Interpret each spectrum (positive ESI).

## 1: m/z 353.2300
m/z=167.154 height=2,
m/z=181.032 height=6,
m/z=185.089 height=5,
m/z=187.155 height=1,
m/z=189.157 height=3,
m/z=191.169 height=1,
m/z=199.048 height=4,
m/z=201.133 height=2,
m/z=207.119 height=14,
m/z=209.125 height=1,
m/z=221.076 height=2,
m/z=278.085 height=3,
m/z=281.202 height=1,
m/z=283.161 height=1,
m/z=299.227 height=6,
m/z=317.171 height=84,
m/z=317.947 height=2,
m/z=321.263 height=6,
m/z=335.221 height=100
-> Ion formula C20H33O5+; adduct and structure open. It comes off at 3.9 min.
Annotated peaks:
- m/z 335.221 C20H31O4+ (H2O lost)

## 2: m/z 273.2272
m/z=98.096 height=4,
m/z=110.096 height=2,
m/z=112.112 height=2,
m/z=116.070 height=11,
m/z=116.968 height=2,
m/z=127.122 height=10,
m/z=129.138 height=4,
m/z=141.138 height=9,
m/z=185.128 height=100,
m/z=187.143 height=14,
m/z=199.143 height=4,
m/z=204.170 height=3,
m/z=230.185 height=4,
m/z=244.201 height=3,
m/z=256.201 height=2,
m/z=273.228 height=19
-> C13H29N4O2+; most likely C13H28N4O2 as [M+H]+. No structure assigned. It comes off at 7.1 min.
Annotated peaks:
- m/z 273.228 C13H29N4O2+ precursor
- m/z 230.185 C11H24N3O2+ (C2H5N lost)
- m/z 187.143 C9H19N2O2+ (C4H10N2 lost)
- m/z 185.128 C9H17N2O2+ (C4H12N2 lost)
- m/z 141.138 C8H17N2+
- m/z 129.138 C7H17N2+
- m/z 127.122 C7H15N2+
- m/z 116.070 C5H10NO2+

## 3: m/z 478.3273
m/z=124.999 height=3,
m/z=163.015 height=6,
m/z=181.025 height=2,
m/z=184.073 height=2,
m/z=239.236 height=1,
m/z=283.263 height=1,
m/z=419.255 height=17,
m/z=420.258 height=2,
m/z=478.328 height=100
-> Ion formula C24H49NO6P+; adduct and structure open. Class: Glycerophospholipids. It comes off at 16.0 min.
Annotated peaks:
- m/z 478.328 C24H49NO6P+ precursor
- m/z 419.255 C21H40O6P+ (C3H9N lost)
- m/z 283.263 C18H35O2+
- m/z 239.236 C16H31O+
- m/z 184.073 C5H15NO4P+
- m/z 181.025 C5H10O5P+
- m/z 163.015 C5H8O4P+
- m/z 124.999 C2H6O4P+

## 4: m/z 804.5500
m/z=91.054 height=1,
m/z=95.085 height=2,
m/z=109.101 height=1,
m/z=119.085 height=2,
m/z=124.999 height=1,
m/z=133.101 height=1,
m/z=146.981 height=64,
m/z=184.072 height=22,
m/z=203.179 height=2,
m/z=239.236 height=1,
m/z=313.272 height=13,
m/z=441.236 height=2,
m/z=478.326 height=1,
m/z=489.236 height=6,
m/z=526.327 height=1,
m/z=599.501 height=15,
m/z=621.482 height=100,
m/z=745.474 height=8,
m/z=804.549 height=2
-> C44H80NNaO8P+; most likely C44H80NO8P as [M+Na]+. No structure assigned. Class: Glycerophospholipids. It comes off at 49.1 min.
Annotated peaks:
- m/z 804.549 C44H80NNaO8P+ precursor
- m/z 745.474 C41H71NaO8P+ (C3H9N lost)
- m/z 489.236 C25H39NaO6P+
- m/z 313.272 C19H37O3+
- m/z 146.981 C2H5NaO4P+

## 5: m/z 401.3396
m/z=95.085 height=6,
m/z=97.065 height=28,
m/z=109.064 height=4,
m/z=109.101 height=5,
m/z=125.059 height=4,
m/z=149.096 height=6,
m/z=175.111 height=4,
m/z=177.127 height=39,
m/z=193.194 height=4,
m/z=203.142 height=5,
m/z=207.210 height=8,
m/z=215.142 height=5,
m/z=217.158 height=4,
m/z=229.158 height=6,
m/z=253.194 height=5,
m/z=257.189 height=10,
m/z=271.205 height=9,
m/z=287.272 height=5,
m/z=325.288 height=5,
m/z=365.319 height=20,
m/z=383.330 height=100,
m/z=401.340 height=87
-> [M+H]+ of C27H44O2. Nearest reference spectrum 7-alpha-hydroxy-4-cholesten-3-one, CC(C)CCCC(C)C1CCC2C3C(O)CC4=CC(=O)CCC4(C)C3CCC12C; the fit is partial, so an isomer is as likely. The spectrum does not separate it from 7alpha-Hydroxy-4-cholesten-3-one (CC(C)CCCC(C)C1CCC2C3C(O)C=C4CC(=O)CCC4(C)C3CCC12C). Belongs to Steroids and steroid derivatives. It comes off at 27.1 min.
Annotated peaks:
- m/z 401.340 C27H45O2+ precursor
- m/z 383.330 C27H43O+ (H2O lost)
- m/z 365.319 C27H41+ (2 H2O lost)
- m/z 325.288 C24H37+ (C3H8O2 lost)
- m/z 287.272 C21H35+
- m/z 271.205 C19H27O+
- m/z 257.189 C18H25O+
- m/z 229.158 C16H21O+
- m/z 217.158 C15H21O+
- m/z 207.210 C15H27+
- m/z 203.142 C14H19O+
- m/z 193.194 C14H25+
- m/z 177.127 C12H17O+
- m/z 175.111 C12H15O+
- m/z 149.096 C10H13O+
- m/z 125.059 C7H9O2+
- m/z 109.101 C8H13+
- m/z 97.065 C6H9O+
- m/z 95.085 C7H11+

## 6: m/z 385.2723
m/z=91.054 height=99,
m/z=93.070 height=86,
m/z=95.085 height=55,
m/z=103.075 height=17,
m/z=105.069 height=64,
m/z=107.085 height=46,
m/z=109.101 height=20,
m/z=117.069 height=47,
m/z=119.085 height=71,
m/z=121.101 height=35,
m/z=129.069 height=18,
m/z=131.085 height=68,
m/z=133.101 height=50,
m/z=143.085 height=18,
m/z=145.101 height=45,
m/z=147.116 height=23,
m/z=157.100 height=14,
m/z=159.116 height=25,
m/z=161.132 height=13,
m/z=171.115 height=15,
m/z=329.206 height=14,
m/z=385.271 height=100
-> Ion formula C25H37O3+; adduct and structure open. It comes off at 33.2 min.
Annotated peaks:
- m/z 385.271 C25H37O3+ precursor
- m/z 171.115 C13H15+
- m/z 161.132 C12H17+
- m/z 159.116 C12H15+
- m/z 157.100 C12H13+
- m/z 147.116 C11H15+
- m/z 145.101 C11H13+
- m/z 143.085 C11H11+
- m/z 133.101 C10H13+
- m/z 131.085 C10H11+
- m/z 129.069 C10H9+
- m/z 121.101 C9H13+
- m/z 119.085 C9H11+
- m/z 117.069 C9H9+
- m/z 109.101 C8H13+
- m/z 107.085 C8H11+
- m/z 105.069 C8H9+
- m/z 103.075 C5H11O2+
- m/z 95.085 C7H11+
- m/z 93.070 C7H9+
- m/z 91.054 C7H7+

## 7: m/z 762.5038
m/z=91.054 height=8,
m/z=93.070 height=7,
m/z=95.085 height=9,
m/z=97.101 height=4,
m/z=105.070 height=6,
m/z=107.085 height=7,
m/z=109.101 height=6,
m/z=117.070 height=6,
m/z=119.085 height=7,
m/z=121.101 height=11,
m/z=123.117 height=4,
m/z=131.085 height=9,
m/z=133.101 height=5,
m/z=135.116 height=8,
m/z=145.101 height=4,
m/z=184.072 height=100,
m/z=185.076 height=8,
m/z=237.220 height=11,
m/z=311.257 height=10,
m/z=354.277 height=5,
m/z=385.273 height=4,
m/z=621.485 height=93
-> Ion formula C43H73NO8P+; adduct and structure open. Class: Glycerophospholipids. It comes off at 43.2 min.
Annotated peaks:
- m/z 621.485 C41H65O4+
- m/z 311.257 C19H35O3+
- m/z 237.220 C16H29O+
- m/z 184.072 C5H15NO4P+
- m/z 145.101 C11H13+
- m/z 135.116 C10H15+
- m/z 133.101 C10H13+
- m/z 131.085 C10H11+
- m/z 121.101 C9H13+
- m/z 119.085 C9H11+
- m/z 117.070 C9H9+
- m/z 109.101 C8H13+
- m/z 107.085 C8H11+
- m/z 105.070 C8H9+
- m/z 97.101 C7H13+
- m/z 95.085 C7H11+
- m/z 93.070 C7H9+
- m/z 91.054 C7H7+

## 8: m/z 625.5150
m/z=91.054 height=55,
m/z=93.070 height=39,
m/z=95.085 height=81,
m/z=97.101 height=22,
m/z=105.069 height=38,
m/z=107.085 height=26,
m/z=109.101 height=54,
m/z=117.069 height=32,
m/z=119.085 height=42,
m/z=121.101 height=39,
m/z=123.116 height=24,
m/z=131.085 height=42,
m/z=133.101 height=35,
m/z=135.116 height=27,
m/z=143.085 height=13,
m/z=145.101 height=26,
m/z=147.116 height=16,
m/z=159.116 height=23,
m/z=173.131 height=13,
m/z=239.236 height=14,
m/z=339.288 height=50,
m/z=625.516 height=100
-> Ion formula C41H69O4+; adduct and structure open. Class: Glycerolipids. It comes off at 38.8 min.
Annotated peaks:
- m/z 625.516 C41H69O4+ precursor
- m/z 339.288 C21H39O3+
- m/z 239.236 C16H31O+
- m/z 173.131 C13H17+
- m/z 159.116 C12H15+
- m/z 147.116 C11H15+
- m/z 145.101 C11H13+
- m/z 143.085 C11H11+
- m/z 135.116 C10H15+
- m/z 133.101 C10H13+
- m/z 131.085 C10H11+
- m/z 123.116 C9H15+
- m/z 121.101 C9H13+
- m/z 119.085 C9H11+
- m/z 117.069 C9H9+
- m/z 109.101 C8H13+
- m/z 107.085 C8H11+
- m/z 105.069 C8H9+
- m/z 97.101 C7H13+
- m/z 95.085 C7H11+
- m/z 93.070 C7H9+
- m/z 91.054 C7H7+

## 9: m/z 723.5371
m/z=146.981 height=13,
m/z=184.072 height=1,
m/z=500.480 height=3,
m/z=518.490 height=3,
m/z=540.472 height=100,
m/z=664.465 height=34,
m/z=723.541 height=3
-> Lipid SM 34:2;O2 (C39H77N2O6P, [M+Na]+); chains and positions are not fixed. It comes off at 41.0 min.
Annotated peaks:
- m/z 723.541 C39H77N2NaO6P+ precursor
- m/z 664.465 C36H68NNaO6P+ (C3H9N lost)
- m/z 540.472 C34H63NNaO2+
- m/z 146.981 C2H5NaO4P+

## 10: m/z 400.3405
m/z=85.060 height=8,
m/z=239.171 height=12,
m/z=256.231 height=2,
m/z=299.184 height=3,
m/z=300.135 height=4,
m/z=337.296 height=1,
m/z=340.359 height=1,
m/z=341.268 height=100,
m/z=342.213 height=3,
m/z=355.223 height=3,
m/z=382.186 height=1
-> Ion formula C23H46NO4+; adduct and structure open. Class: Fatty Acyls. It comes off at 16.1 min.
Annotated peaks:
- m/z 341.268 C20H37O4+ (C3H9N lost)

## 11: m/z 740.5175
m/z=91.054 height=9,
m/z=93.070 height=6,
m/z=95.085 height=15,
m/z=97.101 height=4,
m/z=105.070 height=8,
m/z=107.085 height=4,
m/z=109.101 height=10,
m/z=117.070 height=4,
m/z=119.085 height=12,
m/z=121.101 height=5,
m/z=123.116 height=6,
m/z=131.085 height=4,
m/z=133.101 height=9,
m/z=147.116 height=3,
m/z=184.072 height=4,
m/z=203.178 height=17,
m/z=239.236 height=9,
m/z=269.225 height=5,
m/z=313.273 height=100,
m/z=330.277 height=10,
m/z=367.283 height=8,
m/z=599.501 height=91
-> PE 36:4, C41H74NO8P, [M+H]+; phosphatidylethanolamine by its class-specific fragments. Only the total of carbons and double bonds is known. It comes off at 50.9 min.
Annotated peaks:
- m/z 599.501 C39H67O4+
- m/z 367.283 C22H39O4+
- m/z 330.277 C22H36NO+
- m/z 313.273 C19H37O3+
- m/z 269.225 C20H29+
- m/z 239.236 C16H31O+
- m/z 203.178 C15H23+
- m/z 133.101 C10H13+
- m/z 123.116 C9H15+
- m/z 121.101 C9H13+
- m/z 119.085 C9H11+
- m/z 117.070 C9H9+
- m/z 109.101 C8H13+
- m/z 107.085 C8H11+
- m/z 105.070 C8H9+
- m/z 95.085 C7H11+
- m/z 93.070 C7H9+
- m/z 91.054 C7H7+

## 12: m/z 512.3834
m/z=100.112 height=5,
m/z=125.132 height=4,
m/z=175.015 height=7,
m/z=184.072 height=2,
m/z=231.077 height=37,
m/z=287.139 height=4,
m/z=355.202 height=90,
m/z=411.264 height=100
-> Level 4: C29H54NO4P | [M+H]+. It comes off at 28.1 min.
Annotated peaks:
- m/z 411.264 C23H40O4P+
- m/z 355.202 C19H32O4P+
- m/z 287.139 C14H24O4P+
- m/z 231.077 C10H16O4P+
- m/z 175.015 C6H8O4P+
- m/z 100.112 C6H14N+

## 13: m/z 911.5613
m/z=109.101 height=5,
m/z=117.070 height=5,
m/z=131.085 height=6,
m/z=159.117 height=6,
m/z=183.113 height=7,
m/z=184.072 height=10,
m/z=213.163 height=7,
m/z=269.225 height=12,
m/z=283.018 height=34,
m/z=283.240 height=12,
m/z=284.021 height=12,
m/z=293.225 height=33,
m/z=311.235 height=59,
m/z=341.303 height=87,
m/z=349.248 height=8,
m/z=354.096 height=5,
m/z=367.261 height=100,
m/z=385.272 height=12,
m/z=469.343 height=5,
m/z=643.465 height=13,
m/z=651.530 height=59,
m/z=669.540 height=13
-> C49H84O13P+; most likely C49H83O13P as [M+H]+. No structure assigned. Class: Glycerophospholipids. It comes off at 42.2 min.
Annotated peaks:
- m/z 643.465 C36H68O7P+
- m/z 385.272 C25H37O3+
- m/z 367.261 C25H35O2+
- m/z 349.248 C18H38O4P+
- m/z 341.303 C21H41O3+
- m/z 311.235 C22H31O+
- m/z 293.225 C22H29+
- m/z 283.240 C21H31+
- m/z 269.225 C20H29+
- m/z 213.163 C16H21+
- m/z 183.113 C7H20O3P+
- m/z 159.117 C12H15+
- m/z 131.085 C10H11+
- m/z 117.070 C9H9+
- m/z 109.101 C8H13+

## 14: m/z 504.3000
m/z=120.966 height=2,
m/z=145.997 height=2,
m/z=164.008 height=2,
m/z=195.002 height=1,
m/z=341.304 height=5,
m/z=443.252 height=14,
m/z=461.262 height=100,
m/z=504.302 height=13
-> Lipid LPE 18:0 (C23H48NO7P, [M+Na]+); chains and positions are not fixed. It comes off at 21.5 min.
Annotated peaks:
- m/z 504.302 C23H48NNaO7P+ precursor
- m/z 461.262 C21H43NaO7P+ (C2H5N lost)
- m/z 443.252 C21H41NaO6P+ (C2H7NO lost)
- m/z 341.304 C21H41O3+

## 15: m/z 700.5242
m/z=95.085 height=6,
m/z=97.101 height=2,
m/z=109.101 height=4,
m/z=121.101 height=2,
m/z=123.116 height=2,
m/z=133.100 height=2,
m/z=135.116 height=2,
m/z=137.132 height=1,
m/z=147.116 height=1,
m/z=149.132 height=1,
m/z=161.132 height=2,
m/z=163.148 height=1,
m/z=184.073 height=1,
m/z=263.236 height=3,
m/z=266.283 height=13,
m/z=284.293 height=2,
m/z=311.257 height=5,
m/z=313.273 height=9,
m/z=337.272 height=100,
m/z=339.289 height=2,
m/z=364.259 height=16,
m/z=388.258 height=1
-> Lipid PE O-34:3 (C39H74NO7P, [M+H]+), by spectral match. (ether phosphatidylethanolamine). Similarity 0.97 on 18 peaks. It comes off at 52.9 min.
Annotated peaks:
- m/z 388.258 C20H39NO4P+
- m/z 364.259 C18H39NO4P+
- m/z 339.289 C21H39O3+
- m/z 337.272 C21H37O3+
- m/z 313.273 C19H37O3+
- m/z 311.257 C19H35O3+
- m/z 284.293 C18H38NO+
- m/z 266.283 C18H36N+
- m/z 263.236 C18H31O+
- m/z 163.148 C12H19+
- m/z 161.132 C12H17+
- m/z 149.132 C11H17+
- m/z 147.116 C11H15+
- m/z 137.132 C10H17+
- m/z 135.116 C10H15+
- m/z 133.100 C10H13+
- m/z 123.116 C9H15+
- m/z 121.101 C9H13+
- m/z 109.101 C8H13+
- m/z 97.101 C7H13+
- m/z 95.085 C7H11+

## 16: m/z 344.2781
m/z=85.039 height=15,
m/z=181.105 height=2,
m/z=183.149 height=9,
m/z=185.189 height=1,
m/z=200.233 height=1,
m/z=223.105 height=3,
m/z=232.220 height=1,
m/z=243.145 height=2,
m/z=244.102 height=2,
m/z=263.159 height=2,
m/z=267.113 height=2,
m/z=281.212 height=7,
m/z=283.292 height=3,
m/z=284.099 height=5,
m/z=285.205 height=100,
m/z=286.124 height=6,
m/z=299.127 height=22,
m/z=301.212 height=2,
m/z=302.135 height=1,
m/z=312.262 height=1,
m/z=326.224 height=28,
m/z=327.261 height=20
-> Ion formula C19H38NO4+; adduct and structure open. It comes off at 7.9 min.
Annotated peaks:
- m/z 285.205 C16H29O4+ (C3H9N lost)

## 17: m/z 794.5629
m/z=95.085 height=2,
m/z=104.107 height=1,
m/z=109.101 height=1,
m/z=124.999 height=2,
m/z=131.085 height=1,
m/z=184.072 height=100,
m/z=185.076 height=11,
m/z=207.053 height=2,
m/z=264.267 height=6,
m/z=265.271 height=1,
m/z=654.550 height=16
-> Ion formula C45H81NO8P+; adduct and structure open. Class: Glycerophospholipids. It comes off at 54.5 min.
Annotated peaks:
- m/z 264.267 C18H34N+
- m/z 184.072 C5H15NO4P+

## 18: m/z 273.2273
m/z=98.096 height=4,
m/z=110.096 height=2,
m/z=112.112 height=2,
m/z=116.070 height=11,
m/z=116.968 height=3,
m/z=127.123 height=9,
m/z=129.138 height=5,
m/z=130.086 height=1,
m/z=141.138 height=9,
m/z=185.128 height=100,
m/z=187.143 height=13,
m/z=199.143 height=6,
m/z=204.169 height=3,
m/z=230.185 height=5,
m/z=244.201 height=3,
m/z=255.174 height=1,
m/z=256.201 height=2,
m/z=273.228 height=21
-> C13H29N4O2+; most likely C13H28N4O2 as [M+H]+. No structure assigned. It comes off at 8.2 min.
Annotated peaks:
- m/z 273.228 C13H29N4O2+ precursor
- m/z 230.185 C11H24N3O2+ (C2H5N lost)
- m/z 199.143 C10H19N2O2+ (C3H10N2 lost)
- m/z 187.143 C9H19N2O2+ (C4H10N2 lost)
- m/z 185.128 C9H17N2O2+ (C4H12N2 lost)
- m/z 141.138 C8H17N2+
- m/z 129.138 C7H17N2+
- m/z 127.123 C7H15N2+
- m/z 116.070 C5H10NO2+

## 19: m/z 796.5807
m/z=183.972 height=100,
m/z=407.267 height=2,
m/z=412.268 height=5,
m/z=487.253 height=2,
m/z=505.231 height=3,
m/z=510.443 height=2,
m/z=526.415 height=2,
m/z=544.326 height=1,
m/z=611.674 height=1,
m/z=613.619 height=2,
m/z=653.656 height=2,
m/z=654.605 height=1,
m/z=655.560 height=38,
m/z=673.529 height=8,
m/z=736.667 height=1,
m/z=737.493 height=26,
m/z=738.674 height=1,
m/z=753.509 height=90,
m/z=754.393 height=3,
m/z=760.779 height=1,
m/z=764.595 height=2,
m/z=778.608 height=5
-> PE 40:4, C45H82NO8P, [M+H]+; phosphatidylethanolamine by its class-specific fragments. It comes off at 51.7 min.
Annotated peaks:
- m/z 673.529 C42H74O4P+

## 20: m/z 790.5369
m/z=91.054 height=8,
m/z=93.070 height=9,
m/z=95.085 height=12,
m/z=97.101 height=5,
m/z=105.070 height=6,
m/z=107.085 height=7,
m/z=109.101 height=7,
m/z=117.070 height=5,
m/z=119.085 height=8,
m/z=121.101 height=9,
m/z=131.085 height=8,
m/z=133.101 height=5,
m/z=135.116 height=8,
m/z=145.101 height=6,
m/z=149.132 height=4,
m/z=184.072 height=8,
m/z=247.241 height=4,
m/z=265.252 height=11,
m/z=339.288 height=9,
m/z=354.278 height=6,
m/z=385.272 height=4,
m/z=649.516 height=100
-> Ion formula C45H77NO8P+; adduct and structure open. Class: Glycerophospholipids. It comes off at 49.4 min.
Annotated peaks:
- m/z 649.516 C43H69O4+
- m/z 385.272 C25H37O3+
- m/z 354.278 C24H36NO+
- m/z 339.288 C21H39O3+
- m/z 265.252 C18H33O+
- m/z 184.072 C5H15NO4P+
- m/z 145.101 C11H13+
- m/z 135.116 C10H15+
- m/z 133.101 C10H13+
- m/z 131.085 C10H11+
- m/z 121.101 C9H13+
- m/z 119.085 C9H11+
- m/z 117.070 C9H9+
- m/z 109.101 C8H13+
- m/z 107.085 C8H11+
- m/z 105.070 C8H9+
- m/z 97.101 C7H13+
- m/z 95.085 C7H11+
- m/z 93.070 C7H9+
- m/z 91.054 C7H7+

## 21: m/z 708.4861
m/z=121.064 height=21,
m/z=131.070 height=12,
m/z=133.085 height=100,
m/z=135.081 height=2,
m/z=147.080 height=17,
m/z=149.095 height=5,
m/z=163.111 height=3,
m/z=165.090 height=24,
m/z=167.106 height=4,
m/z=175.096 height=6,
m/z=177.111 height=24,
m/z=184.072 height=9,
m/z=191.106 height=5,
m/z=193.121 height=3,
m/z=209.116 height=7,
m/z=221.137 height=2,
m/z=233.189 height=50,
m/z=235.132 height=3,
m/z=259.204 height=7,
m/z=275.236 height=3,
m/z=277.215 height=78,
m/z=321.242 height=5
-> C36H70NO12+; most likely C36H66O12 as [M+NH4]+. No structure assigned. It comes off at 10.8 min.
Annotated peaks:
- m/z 321.242 C20H33O3+
- m/z 277.215 C18H29O2+
- m/z 259.204 C18H27O+
- m/z 233.189 C16H25O+
- m/z 209.116 C12H17O3+
- m/z 191.106 C12H15O2+
- m/z 177.111 C8H17O4+
- m/z 175.096 C8H15O4+
- m/z 165.090 C10H13O2+
- m/z 149.095 C10H13O+
- m/z 147.080 C10H11O+
- m/z 133.085 C6H13O3+
- m/z 131.070 C6H11O3+
- m/z 121.064 C8H9O+
Possible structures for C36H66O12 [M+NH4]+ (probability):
- Octoxynol-11, CC(C)(C)CC(C)(C)c1ccc(OCCOCCOCCOCCOCCOCCOCCOCCOCCOCCOCCO)cc1 (0.27)
- CCCCCCCCc1ccc(OCCOCCOCCOCCOCCOCCOCCOCCOCCOCCOCCO)cc1 (0.20)
- not listed (0.53)

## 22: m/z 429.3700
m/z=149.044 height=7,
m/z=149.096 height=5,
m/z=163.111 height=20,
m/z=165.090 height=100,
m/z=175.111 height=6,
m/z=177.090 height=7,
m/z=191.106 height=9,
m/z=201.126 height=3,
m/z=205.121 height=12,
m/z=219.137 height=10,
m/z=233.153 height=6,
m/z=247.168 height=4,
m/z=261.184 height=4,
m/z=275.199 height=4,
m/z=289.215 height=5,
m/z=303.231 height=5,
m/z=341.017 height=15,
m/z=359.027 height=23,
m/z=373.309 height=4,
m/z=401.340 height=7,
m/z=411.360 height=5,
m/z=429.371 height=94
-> Ion formula C29H49O2+; adduct and structure open. Class: Prenol lipids. It comes off at 39.4 min.
Annotated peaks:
- m/z 429.371 C29H49O2+ precursor
- m/z 411.360 C29H47O+ (H2O lost)
- m/z 401.340 C27H45O2+ (C2H4 lost)
- m/z 303.231 C20H31O2+
- m/z 289.215 C19H29O2+
- m/z 275.199 C18H27O2+
- m/z 247.168 C16H23O2+
- m/z 233.153 C15H21O2+
- m/z 219.137 C14H19O2+
- m/z 205.121 C13H17O2+
- m/z 191.106 C12H15O2+
- m/z 177.090 C11H13O2+
- m/z 175.111 C12H15O+
- m/z 165.090 C10H13O2+
- m/z 163.111 C11H15O+
- m/z 149.096 C10H13O+

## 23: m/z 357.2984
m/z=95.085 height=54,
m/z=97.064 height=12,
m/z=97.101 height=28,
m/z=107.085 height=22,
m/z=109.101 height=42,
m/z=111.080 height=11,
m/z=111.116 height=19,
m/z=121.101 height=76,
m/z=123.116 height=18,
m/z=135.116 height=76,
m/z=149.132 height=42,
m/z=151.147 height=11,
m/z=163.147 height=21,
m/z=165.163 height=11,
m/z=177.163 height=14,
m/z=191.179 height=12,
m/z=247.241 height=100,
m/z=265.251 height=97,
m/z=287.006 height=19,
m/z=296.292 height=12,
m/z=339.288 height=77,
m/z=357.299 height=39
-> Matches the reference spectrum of MG 18:1: C21H40O4, ion [M+H]+. (monoacylglycerol). It comes off at 22.0 min.
Annotated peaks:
- m/z 357.299 C21H41O4+ precursor
- m/z 339.288 C21H39O3+ (H2O lost)
- m/z 265.251 C18H33O+ (C3H8O3 lost)
- m/z 247.241 C18H31+
- m/z 191.179 C14H23+
- m/z 177.163 C13H21+
- m/z 165.163 C12H21+
- m/z 163.147 C12H19+
- m/z 151.147 C11H19+
- m/z 149.132 C11H17+
- m/z 135.116 C10H15+
- m/z 123.116 C9H15+
- m/z 121.101 C9H13+
- m/z 111.116 C8H15+
- m/z 111.080 C7H11O+
- m/z 109.101 C8H13+
- m/z 107.085 C8H11+
- m/z 97.101 C7H13+
- m/z 97.064 C6H9O+
- m/z 95.085 C7H11+

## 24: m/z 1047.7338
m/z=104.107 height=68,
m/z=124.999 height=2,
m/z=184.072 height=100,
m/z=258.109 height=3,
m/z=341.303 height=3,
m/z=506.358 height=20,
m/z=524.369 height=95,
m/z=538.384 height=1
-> Ion formula C52H109N2O14P2+; adduct and structure open. It comes off at 21.0 min.
Annotated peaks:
- m/z 506.358 C26H53NO6P+
- m/z 184.072 C5H15NO4P+
- m/z 104.107 C5H14NO+

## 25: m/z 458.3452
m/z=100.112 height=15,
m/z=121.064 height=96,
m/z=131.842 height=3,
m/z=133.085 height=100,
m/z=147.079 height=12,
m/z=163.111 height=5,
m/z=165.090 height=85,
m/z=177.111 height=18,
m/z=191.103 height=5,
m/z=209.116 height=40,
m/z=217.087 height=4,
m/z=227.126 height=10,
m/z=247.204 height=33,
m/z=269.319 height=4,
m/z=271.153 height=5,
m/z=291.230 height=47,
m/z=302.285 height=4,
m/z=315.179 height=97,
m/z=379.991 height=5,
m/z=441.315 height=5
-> Ion formula C25H48NO6+; adduct and structure open. Class: Benzene and substituted derivatives. It comes off at 14.3 min.
Annotated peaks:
- m/z 315.179 C16H27O6+
- m/z 271.153 C14H23O5+
- m/z 247.204 C17H27O+
- m/z 209.116 C12H17O3+
- m/z 165.090 C10H13O2+
- m/z 163.111 C11H15O+
- m/z 147.079 C10H11O+
- m/z 121.064 C8H9O+

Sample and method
Sample origin: Mus musculus
Acquired on: LTQ Orbitrap Velos
Preparation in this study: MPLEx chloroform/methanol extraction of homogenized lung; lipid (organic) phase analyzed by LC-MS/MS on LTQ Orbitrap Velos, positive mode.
Run details: method: lipidomics LC-MS/MS positive mode, LTQ Orbitrap Velos; material: lung; time: 4 days
Study: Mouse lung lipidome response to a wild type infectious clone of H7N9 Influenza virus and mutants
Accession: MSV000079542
